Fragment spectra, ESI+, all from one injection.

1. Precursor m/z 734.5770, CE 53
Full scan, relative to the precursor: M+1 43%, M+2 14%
734.578 6 C40H80NO10+ precursor
572.525 100 C34H70NO5+ (C6H10O5 lost)
554.513 6
282.280 8 C18H36NO+
270.280 2
264.269 12 C18H34N+
254.284 3
97.101 2
95.086 4
95.049 3
93.070 2
91.054 3
86.060 8 C4H8NO+
83.086 5 C6H11+
82.065 6 C5H8N+
81.070 5 C6H9+
79.054 7 C6H7+
72.045 2
71.086 2
70.065 2
69.070 7 C5H9+
67.054 8 C5H7+
60.045 50 C2H6NO+
57.070 6 C4H9+
56.050 10 C3H6N+
55.055 15 C4H7+
53.039 2
53.002 2
Annotation: Ion formula C40H80NO10+; adduct and structure open. Confidence 0.92. tR 131 s.

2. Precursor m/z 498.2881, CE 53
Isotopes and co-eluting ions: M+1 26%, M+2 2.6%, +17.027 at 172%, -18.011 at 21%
498.287 100 C26H44NO6S+ precursor
480.278 74 C26H42NO5S+ (H2O lost)
159.117 13 C12H15+
157.101 10 C12H13+
145.102 10 C11H13+
143.086 14 C11H11+
142.078 10 C11H10+•
133.101 13 C10H13+
131.086 15 C10H11+
129.070 18 C10H9+
128.062 12 C10H8+•
126.022 80 C2H8NO3S+
119.086 17 C9H11+
117.070 10 C9H9+
112.112 22 C7H14N+
108.012 10 C2H6NO2S+
107.086 11 C8H11+
105.070 39 C8H9+
95.086 18 C7H11+
95.049 16 C6H7O+
93.070 21 C7H9+
92.005 9
91.054 37 C7H7+
81.070 16 C6H9+
79.054 27 C6H7+
70.065 12 C4H8N+
67.054 26 C5H7+
55.055 23 C4H7+
Annotation: Ion formula C26H44NO6S+; adduct and structure open. Class: Steroids and steroid derivatives. Confidence 1.00. tR 142 s.

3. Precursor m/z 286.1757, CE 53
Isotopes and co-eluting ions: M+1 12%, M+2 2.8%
286.176 100 C13H24N3O4+ precursor
269.151 14 C13H21N2O4+ (NH3 lost)
267.878 8
212.093 11 C10H14NO4+ (C3H10N2 lost)
211.146 9
183.150 10 C10H19N2O+ (C3H5NO3 lost)
166.086 10 C9H12NO2+ (C4H12N2O2 lost)
155.081 8 C7H11N2O2+ (C6H13NO2 lost)
127.087 16 C6H11N2O+ (C7H13NO3 lost)
126.128 7 C8H16N+ (C5H8N2O4 lost)
110.060 70 C6H8NO+ (C7H16N2O3 lost)
110.024 34 C5H4NO2+ (C8H20N2O2 lost)
92.004 9
86.096 8 C5H12N+
84.081 77 C5H10N+
82.029 14 C4H4NO+
80.013 9 C4H2NO+
70.065 7 C4H8N+
70.029 8 C3H4NO+
69.070 22 C5H9+
68.050 11 C4H6N+
67.098 6
58.065 71 C3H8N+
53.003 11 C3HO+
Annotation: Tentative composition C13H24N3O4+. Confidence 0.59. tR 138 s.

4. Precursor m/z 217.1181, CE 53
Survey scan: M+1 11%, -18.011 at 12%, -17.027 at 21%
199.108 7 C9H15N2O3+ (H2O lost)
175.108 9 C7H15N2O3+ (C2H2O lost)
129.104 4
128.829 4
112.076 100 C6H10NO+ (C3H7NO3 lost)
100.076 10 C5H10NO+ (C4H7NO3 lost)
92.001 11 C4N2O+•
84.081 58 C5H10N+ (C4H7NO4 lost)
73.985 3
70.065 4
58.995 5
57.083 3
56.050 17 C3H6N+ (C6H11NO4 lost)
55.055 3
Annotation: Ion formula C9H17N2O4+; adduct and structure open. Class: Carboxylic acids and derivatives. Confidence 1.00. tR 138 s.

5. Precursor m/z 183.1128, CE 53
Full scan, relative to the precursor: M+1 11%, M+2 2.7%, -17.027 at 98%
165.066 52
149.071 38 C8H9N2O+ (CH6O lost)
147.056 14
124.076 100 C7H10NO+ (C2H5NO lost)
123.092 13 C7H11N2+ (C2H4O2 lost)
119.061 42 C7H7N2+ (C2H8O2 lost)
100.076 61 C5H10NO+ (C4H5NO lost)
96.044 67 C5H6NO+ (C4H9NO lost)
92.049 12 C6H6N+ (C3H9NO2 lost)
92.002 20
68.050 30 C4H6N+ (C5H9NO2 lost)
56.050 11 C3H6N+ (C6H9NO2 lost)
Annotation: Ion formula C9H15N2O2+; adduct and structure open. Confidence 0.99. tR 132 s.

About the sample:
Organism or sample type: Mus musculus
Instrument: Thermo Q Exactive Orbitrap
Preparation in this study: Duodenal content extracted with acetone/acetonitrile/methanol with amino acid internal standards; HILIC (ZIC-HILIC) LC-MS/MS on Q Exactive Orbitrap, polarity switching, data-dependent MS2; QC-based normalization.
Material: duodenum intestinal content
Treatment: vehicle (saline)
Time: 4 h after injection
Run details: treatment group: Vehicle; chromatography: HILIC; Merck SeQuant ZIC-HILIC (150 x 2.1 mm, 5 µm)
Project: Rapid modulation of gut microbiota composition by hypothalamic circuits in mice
